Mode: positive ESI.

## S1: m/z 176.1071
135.0805 [100][C9H11O+ loss of C2H3N]  176.1065 [59][precursor]  107.0856 [18][C8H11+ loss of C3H3NO]  69.0703 [16][C5H9+]  77.0058 [16]  161.0831 [10]  57.0704 [8][C4H9+]  83.0856 [8][C6H11+ loss of C5H3NO]  158.0965 [6][C11H12N+ loss of H2O]  134.0602 [6][C8H8NO+ loss of C3H6]  119.0856 [5][C9H11+ loss of C2H3NO]  147.0675 [5]  55.0548 [4][C4H7+]  91.0211 [4]
Call: Ion formula C11H14NO+; adduct and structure open. Estimated probability 0.99. RT 3.8 min.

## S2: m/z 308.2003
308.2007 [100][precursor]  290.1905 [15][C21H24N+ loss of H2O]  266.1534 [2][C18H20NO+ loss of C3H6]  252.1387 [2][C17H18NO+ loss of C4H8]  279.1606 [2][C19H21NO+•]  265.1465 [2][C18H19NO+•]  291.1946 [2]  80.9482 [2]  293.1775 [2][C20H23NO+•]  250.1222 [1][C17H16NO+ loss of C4H10]  280.1693 [1][C19H22NO+ loss of C2H4]  238.1223 [1][C16H16NO+ loss of C5H10]  220.1693 [1][C14H22NO+ loss of C7H4]  251.1303 [1]
Call: Ion formula C21H26NO+; adduct and structure open. Estimated probability 0.99. RT 3.2 min.

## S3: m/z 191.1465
57.0704 [100][C4H9+]  93.0369 [51][C3H9OS+ loss of C7H14]  71.0858 [25][C5H11+]  191.1459 [24][precursor]  135.0825 [21]  79.0214 [17][C2H7OS+]  85.1013 [16][C6H13+]  161.0836 [9]  148.0760 [7]  55.0547 [6][C4H7+]  83.0857 [5][C6H11+]  149.0993 [5][C7H17OS+ loss of C3H6]  97.1013 [4]  172.1122 [4]
Call: C10H23OS+; most likely C10H22OS as [M+H]+. No structure assigned. Estimated probability 0.97. RT 3.3 min.

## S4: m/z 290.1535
290.1540 [100][precursor]  272.1425 [49][C20H18N+ loss of H2O]  204.1384 [14]  248.1648 [12]  101.0711 [7]  273.1464 [6]  275.1307 [5][C19H17NO+•]  249.1294 [5][C18H17O+ loss of C2H3N]  230.1546 [4]  57.0339 [3][C3H5O+]  254.1542 [3]  218.1544 [3]  190.1231 [3][C12H16NO+]  188.1070 [3][C12H14NO+]
Call: Ion formula probably C20H20NO+. Estimated probability 0.56. RT 3.1 min.

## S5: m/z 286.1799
244.1696 [100][C16H22NO+ loss of C2H2O]  286.1808 [48][precursor]  268.1694 [48][C18H22NO+ loss of H2O]  230.1543 [12][C15H20NO+ loss of C3H4O]  241.1621 [9]  245.1728 [9]  240.1741 [7][C17H22N+ loss of CH2O2]  148.0758 [6][C9H10NO+]  269.1725 [5]  174.0915 [5][C11H12NO+]  186.0914 [5][C12H12NO+]  122.0965 [4][C8H12N+]  160.0759 [4][C10H10NO+]  243.1574 [4]
Call: C18H24NO2+; most likely C18H23NO2 as [M+H]+. No structure assigned. Estimated probability 0.79. RT 3.4 min.

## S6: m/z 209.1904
209.1902 [100][precursor]  153.1275 [69][C10H17O+ loss of C4H8]  125.0962 [39][C8H13O+ loss of C6H12]  95.0856 [37][C7H11+]  135.1169 [33][C10H15+ loss of C4H10O]  109.1012 [23][C8H13+]  83.0857 [23][C6H11+]  107.0856 [20][C8H11+]  85.1013 [18][C6H13+]  57.0704 [15][C4H9+]  150.0663 [15]  121.1013 [11][C9H13+ loss of C5H12O]  111.0805 [11][C7H11O+ loss of C7H14]  167.1432 [9][C11H19O+ loss of C3H6]
Call: Ion formula C14H25O+; adduct and structure open. Estimated probability 1.00. RT 3.8 min.
Structure candidates for C14H26O2 [M+H-H2O]+, most likely first: 2,4,7,9-Tetramethyl-5-decyne-4,7-diol, CC(C)CC(C)(O)C#CC(C)(O)CC(C)C, p=30%; something else, p=70%

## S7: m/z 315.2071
228.1385 [100][C15H18NO+ loss of C4H9NO]  214.1228 [57][C14H16NO+]  101.0711 [25][C4H9N2O+]  172.1122 [16][C12H14N+]  200.1072 [13][C13H14NO+]  270.1489 [11][C17H20NO2+ loss of C2H7N]  210.1278 [9][C15H16N+]  186.1278 [8][C13H16N+]  228.1711 [7]  59.0609 [7][C2H7N2+]  158.0967 [6][C11H12N+]  229.1413 [6]  274.1804 [5][C17H24NO2+ loss of C2H3N]  196.1122 [5][C14H14N+]
Call: Ion formula C19H27N2O2+; adduct and structure open. Estimated probability 0.96. RT 3.2 min.

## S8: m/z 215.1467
215.1466 [100][precursor]  109.1012 [21][C8H13+]  95.0856 [17][C7H11+]  77.0058 [15][C2H5OS+]  83.0857 [13][C6H11+]  81.0701 [11][C6H9+]  123.1168 [6][C9H15+ loss of C3H8OS]  165.1639 [6][C12H21+ loss of H2OS]  97.1012 [6][C7H13+]  62.9903 [5][CH3OS+]  69.0702 [5][C5H9+]  67.0546 [4][C5H7+]  91.0212 [3][C3H7OS+]  55.0547 [3][C4H7+]
Call: C12H23OS+; most likely C12H22OS as [M+H]+. No structure assigned. Estimated probability 0.90. RT 3.5 min.

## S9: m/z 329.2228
242.1541 [100][C16H20NO+ loss of C4H9NO]  101.0710 [61][C4H9N2O+]  228.1385 [56][C15H18NO+]  214.1228 [23][C14H16NO+]  59.0609 [17][C2H7N2+]  186.1277 [16][C13H16N+]  284.1642 [13][C18H22NO2+ loss of C2H7N]  172.1122 [13][C12H14N+]  243.1578 [9]  200.1071 [8][C13H14NO+]  224.1435 [7][C16H18N+]  200.1432 [7][C14H18N+]  242.1893 [6][C17H24N+ loss of C3H5NO2]  312.1950 [6][C20H26NO2+ loss of NH3]
Call: Ion formula C20H29N2O2+; adduct and structure open. Estimated probability 0.99. RT 3.4 min.

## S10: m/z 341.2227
278.1538 [100][C19H20NO+ loss of C2H9NO]  296.1646 [98][C19H22NO2+ loss of C2H7N]  254.1541 [73][C17H20NO+ loss of C4H9NO]  101.0709 [23][C4H9N2O+]  324.1987 [23]  184.0761 [17][C12H10NO+]  240.1386 [14][C16H18NO+]  296.1978 [11]  236.1435 [11][C17H18N+]  325.1810 [10]  212.1433 [10][C15H18N+]  279.1568 [10]  297.1667 [9]  268.1697 [9][C18H22NO+ loss of C3H7NO]
Call: Ion formula probably C21H29N2O2+. Estimated probability 0.72. RT 3.4 min.

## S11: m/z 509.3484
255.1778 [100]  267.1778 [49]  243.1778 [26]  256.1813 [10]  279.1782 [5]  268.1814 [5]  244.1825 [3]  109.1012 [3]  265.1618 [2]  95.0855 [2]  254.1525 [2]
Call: Unassigned. RT 3.8 min.

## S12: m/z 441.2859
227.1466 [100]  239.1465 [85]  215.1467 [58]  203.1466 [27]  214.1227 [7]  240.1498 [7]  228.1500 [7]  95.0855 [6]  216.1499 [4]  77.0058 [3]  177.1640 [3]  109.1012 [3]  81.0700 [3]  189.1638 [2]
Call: Unassigned. RT 3.4 min.

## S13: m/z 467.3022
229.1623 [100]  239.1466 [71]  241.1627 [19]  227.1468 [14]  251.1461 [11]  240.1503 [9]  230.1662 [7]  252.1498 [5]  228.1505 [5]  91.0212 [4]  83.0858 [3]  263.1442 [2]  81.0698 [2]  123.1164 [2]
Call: Unknown. RT 3.4 min.

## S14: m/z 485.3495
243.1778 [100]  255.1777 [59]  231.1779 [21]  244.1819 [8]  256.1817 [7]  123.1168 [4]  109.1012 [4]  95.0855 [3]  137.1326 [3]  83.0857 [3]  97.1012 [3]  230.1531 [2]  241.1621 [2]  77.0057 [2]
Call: No confident match or formula. RT 3.8 min.

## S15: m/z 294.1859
253.1598 [100][C18H21O+ loss of C2H3N]  294.1844 [29][precursor]  254.1630 [5]  133.0651 [5][C9H9O+]  276.1746 [2]
Call: Ion formula probably C20H24NO+. Estimated probability 0.63. RT 3.9 min.

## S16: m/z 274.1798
256.1696 [100][C17H22NO+ loss of H2O]  232.1697 [90][C15H22NO+ loss of C2H2O]  229.1621 [39]  274.1803 [38][precursor]  176.1071 [28][C11H14NO+ loss of C6H10O]  218.1542 [23][C14H20NO+ loss of C3H4O]  228.1739 [9][C16H22N+ loss of CH2O2]  257.1728 [9]  233.1731 [8]  148.0758 [8][C9H10NO+]  200.1072 [7][C13H14NO+ loss of C4H10O]  190.1227 [6][C12H16NO+ loss of C5H8O]  162.0915 [6][C10H12NO+]  204.1384 [6][C13H18NO+ loss of C4H6O]
Call: Ion formula C17H24NO2+; adduct and structure open. Estimated probability 0.99. RT 3.4 min.

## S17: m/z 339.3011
339.3012 [100][precursor]  156.1749 [61][C10H22N+]  321.2900 [48][C20H37N2O+ loss of H2O]  101.0710 [23][C4H9N2O+]  317.1094 [15]  184.1335 [9][C10H18NO2+]  83.0858 [8][C6H11+]  138.1277 [8][C9H16N+]  322.1795 [6]  59.0608 [6][C2H7N2+]  252.1380 [6]  322.2932 [5]  121.1012 [3][C9H13+]  97.1014 [3][C7H13+]
Call: Ion formula C20H39N2O2+; adduct and structure open. Estimated probability 1.00. RT 3.4 min.

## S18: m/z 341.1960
267.1226 [100][C14H19O5+ loss of C4H10O]  149.0599 [45][C9H9O2+]  107.0491 [43][C7H7O+]  163.1119 [29][C11H15O+]  323.1853 [18][C18H27O5+ loss of H2O]  101.0709 [18]  71.0495 [15][C4H7O+]  101.0600 [15][C5H9O2+]  83.0493 [12][C5H7O+]  119.0703 [10][C5H11O3+]  268.1260 [8]  285.1333 [6][C14H21O6+ loss of C4H8]  324.1960 [5]  254.1538 [5]
Call: C18H29O6+; most likely C18H28O6 as [M+H]+. No structure assigned. Likely class: Benzene and substituted derivatives. Estimated probability 0.98. RT 3.7 min.
Structure candidates for C18H28O6 [M+H]+, most likely first: CC(C)(C)c1cc(CCC(=O)OCC(CO)(CO)CO)ccc1O (in silico), p=21%; something else, p=79%

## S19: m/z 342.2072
324.1973 [100][C21H26NO2+ loss of H2O]  101.0710 [85]  254.1541 [55][C17H20NO+ loss of C4H8O2]  215.1307 [33][C14H17NO+•]  214.1226 [32][C14H16NO+]  198.1275 [25][C14H16N+]  296.2010 [25][C20H26NO+ loss of CH2O2]  319.1255 [24]  59.0609 [21]  174.0914 [20][C11H12NO+]  306.1852 [19][C21H24NO+ loss of 2 H2O]  240.1385 [19][C16H18NO+]  298.1795 [17][C19H24NO2+ loss of C2H4O]  160.0759 [17][C10H10NO+]
Call: Ion formula C21H28NO3+; adduct and structure open. Estimated probability 1.00. RT 3.6 min.

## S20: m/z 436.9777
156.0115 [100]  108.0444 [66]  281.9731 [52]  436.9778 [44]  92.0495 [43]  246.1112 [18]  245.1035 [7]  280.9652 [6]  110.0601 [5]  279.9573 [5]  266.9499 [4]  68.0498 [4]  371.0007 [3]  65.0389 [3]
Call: No annotation. RT 3.2 min.

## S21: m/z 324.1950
324.1956 [100][precursor]  306.1842 [34][C21H24NO+ loss of H2O]  174.0914 [18][C11H12NO+]  145.1012 [16][C11H13+]  160.0759 [15][C10H10NO+]  296.1999 [13][C20H26NO+ loss of CO]  111.0804 [12][C7H11O+]  163.1120 [11][C11H15O+]  186.0915 [10][C12H12NO+]  200.1077 [9][C13H14NO+]  214.1226 [9][C14H16NO+]  137.0962 [9][C9H13O+]  131.0855 [8][C10H11+]  212.1069 [8][C14H14NO+]
Call: Ion formula C21H26NO2+; adduct and structure open. Estimated probability 0.99. Possibly an in-source product of S19. RT 3.6 min.

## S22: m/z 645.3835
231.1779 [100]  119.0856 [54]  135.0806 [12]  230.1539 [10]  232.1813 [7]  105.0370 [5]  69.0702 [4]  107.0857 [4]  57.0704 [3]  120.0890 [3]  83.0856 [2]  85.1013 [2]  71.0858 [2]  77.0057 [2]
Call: Unknown. RT 3.9 min.

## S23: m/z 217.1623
217.1624 [100][precursor]  69.0702 [27][C5H9+]  77.0058 [18][C2H5OS+]  97.1013 [17][C7H13+]  83.0857 [14][C6H11+]  55.0547 [9][C4H7+]  91.0213 [9][C3H7OS+]  111.1169 [9][C8H15+]  105.0370 [7][C4H9OS+]  71.0859 [7][C5H11+]  62.9903 [7][CH3OS+]  57.0704 [6][C4H9+]  85.1013 [5][C6H13+]  95.0856 [5][C7H11+]
Call: C12H25OS+; most likely C12H24OS as [M+H]+. No structure assigned. Estimated probability 0.94. RT 3.6 min.
Structure candidates for C12H24OS [M+H]+, most likely first: CCCCCCCCCCCC=S=O (in silico), p=10%; something else, p=90%

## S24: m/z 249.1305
249.1307 [100][precursor]  189.0733 [31][C12H13S+ loss of C3H8O]  175.0577 [29][C11H11S+ loss of C4H10O]  161.0420 [13][C10H9S+ loss of C5H12O]  69.0702 [5][C5H9+]  232.1284 [5][C15H20S+•]  203.0889 [4][C13H15S+ loss of C2H6O]  231.1200 [4][C15H19S+ loss of H2O]  176.0647 [3]  83.0857 [3][C6H11+]  55.0547 [3][C4H7+]  163.0577 [2][C10H11S+ loss of C5H10O]  149.0421 [2][C9H9S+]  199.1483 [2][C15H19+ loss of H2OS]
Call: Ion formula C15H21OS+; adduct and structure open. Estimated probability 0.99. RT 3.6 min.

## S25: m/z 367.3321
367.3322 [100][precursor]  156.1748 [62][C10H22N+]  349.3216 [44][C22H41N2O+ loss of H2O]  166.1591 [11][C11H20N+]  212.1646 [9][C12H22NO2+]  83.0856 [7][C6H11+]  97.1012 [3][C7H13+]  350.3245 [3]  173.2014 [3][C10H25N2+]  157.1783 [2]  69.0702 [2]  194.1538 [2]  55.0547 [2]
Call: Ion formula C22H43N2O2+; adduct and structure open. Likely class: Lactams. Estimated probability 1.00. RT 3.8 min.

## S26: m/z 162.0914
162.0914 [100][precursor]  105.0335 [27][C7H5O+ loss of C3H7N]  69.0702 [18][C5H9+ loss of C5H3NO]  144.0810 [14][C10H10N+ loss of H2O]  77.0058 [11]  147.0680 [11][C9H9NO+•]  134.0965 [7][C9H12N+ loss of CO]  133.0523 [7][C8H7NO+•]  117.0700 [4][C9H9+ loss of CH3NO]  107.0493 [4][C7H7O+ loss of C3H5N]  134.0604 [3][C8H8NO+ loss of C2H4]  139.9822 [3]  111.1171 [3]  93.0699 [3][C7H9+ loss of C3H3NO]
Call: Ion formula C10H12NO+; adduct and structure open. Estimated probability 1.00. RT 3.1 min.

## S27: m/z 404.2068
105.0699 [100][C8H9+]  121.0649 [46][C8H9O+]  69.0338 [12][C4H5O+]  147.0652 [7][C6H11O4+]  129.0547 [7][C6H9O3+]  93.0700 [6][C7H9+]  111.0441 [4]  119.0493 [3]  83.0493 [3]  85.0285 [3]  267.1224 [3]  106.0732 [3]  81.0336 [2]
Call: C22H30NO6+; most likely C22H26O6 as [M+NH4]+. No structure assigned. Estimated probability 0.98. RT 3.5 min.
Structure candidates for C22H26O6 [M+NH4]+, most likely first: Cc1ccc(C2OC3COC(c4ccc(C)cc4)OC3C(C(O)CO)O2)cc1, p=47%; Cc1ccc(C2OCC(C(O)C(O)C3COC(c4ccc(C)cc4)O3)O2)cc1, p=9%; Cc1ccccc1C1OC2COC(c3ccccc3C)OC2C(C(O)CO)O1, p=4%; Cc1ccc(C2OCC(C3OC(c4ccc(C)cc4)OC3C(O)CO)O2)cc1, p=3%; something else, p=37%

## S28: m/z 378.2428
378.2420 [100][precursor]  360.2337 [8][C25H30NO+ loss of H2O]  350.2485 [7][C24H32NO+ loss of CO]  336.2319 [4][C23H30NO+ loss of C2H2O]  363.2572 [3]  217.1624 [3]  347.2239 [3][C24H29NO+•]  355.1252 [2]  348.2311 [2][C24H30NO+ loss of CH2O]  81.0702 [2][C6H9+]  251.1440 [2][C18H19O+]  335.2213 [2]  123.1171 [2][C9H15+]  349.2384 [1][C24H31NO+•]
Call: Ion formula probably C25H32NO2+. Estimated probability 0.69. RT 3.5 min.

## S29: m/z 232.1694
232.1699 [100][precursor]  190.1227 [28][C12H16NO+ loss of C3H6]  168.1748 [22]  176.1071 [5][C11H14NO+ loss of C4H8]  109.1012 [3][C8H13+]  95.0855 [3][C7H11+]  191.1464 [3]  191.1261 [3]  189.1145 [3][C12H15NO+•]  175.0993 [2]  57.0704 [2][C4H9+]  214.1586 [2][C15H20N+ loss of H2O]  148.0757 [2][C9H10NO+ loss of C6H12]  162.0914 [2][C10H12NO+ loss of C5H10]
Call: Ion formula C15H22NO+; adduct and structure open. Estimated probability 0.99. RT 3.3 min.

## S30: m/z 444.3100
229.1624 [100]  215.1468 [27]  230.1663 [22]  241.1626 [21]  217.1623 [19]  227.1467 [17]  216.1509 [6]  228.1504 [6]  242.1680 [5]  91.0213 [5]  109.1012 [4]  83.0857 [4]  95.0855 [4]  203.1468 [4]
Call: No confident match or formula. RT 3.4 min.

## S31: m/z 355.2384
310.1799 [100][C20H24NO2+ loss of C2H7N]  268.1694 [99][C18H22NO+ loss of C4H9NO]  292.1694 [85][C20H22NO+ loss of C2H9NO]  338.2145 [37]  119.0493 [35][C8H7O+]  254.1537 [31][C17H20NO+]  101.0710 [30][C4H9N2O+]  177.1278 [14][C12H17O+]  250.1594 [14][C18H20N+]  133.0650 [12][C9H9O+]  212.1071 [10][C14H14NO+]  162.0915 [10][C10H12NO+]  311.1830 [10]  186.0915 [10][C12H12NO+]
Call: Ion formula probably C22H31N2O2+. Estimated probability 0.89. RT 3.7 min.

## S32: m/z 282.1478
240.1383 [100][C16H18NO+ loss of H3NaO]  282.1474 [41][precursor]  264.1382 [20]  237.1309 [19]  198.1278 [15][C14H16N+ loss of C2H5NaO2]  222.1281 [13][C16H16N+ loss of H5NaO2]  148.0758 [12][C9H10NO+]  119.0492 [11][C8H7O+]  241.1414 [8]  226.1227 [8][C15H16NO+ loss of CH5NaO]  198.0913 [8][C13H12NO+ loss of C3H9NaO]  172.1122 [6][C12H14N+]  105.0335 [3]  184.0759 [3]
Call: Ion formula C16H21NNaO2+; adduct and structure open. Another ion of the same compound would help confirm this. Estimated probability 0.93. RT 3.3 min.

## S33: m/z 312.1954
312.1949 [100][precursor]  294.1844 [70][C20H24NO+ loss of H2O]  200.1069 [43][C13H14NO+]  254.1539 [41][C17H20NO+ loss of C3H6O]  271.1130 [27]  186.0914 [24][C12H12NO+]  214.1228 [20][C14H16NO+ loss of C6H10O]  174.0913 [17][C11H12NO+]  284.2007 [17][C19H26NO+ loss of CO]  240.1381 [17][C16H18NO+ loss of C4H8O]  59.0608 [16]  72.0811 [16][C4H10N+]  188.1073 [15][C12H14NO+]  294.1494 [15]
Call: Formula C20H25NO2 ([M+H]+), rings plus double bonds: 9. No structure assigned. RT 3.5 min.

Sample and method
Source given for the study: environmental samples
Instrument: Q Exactive
Preparation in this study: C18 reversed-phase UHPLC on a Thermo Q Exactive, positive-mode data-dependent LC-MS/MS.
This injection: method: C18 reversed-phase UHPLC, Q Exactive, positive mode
Title: EMP 500 Metabolomics
Keywords: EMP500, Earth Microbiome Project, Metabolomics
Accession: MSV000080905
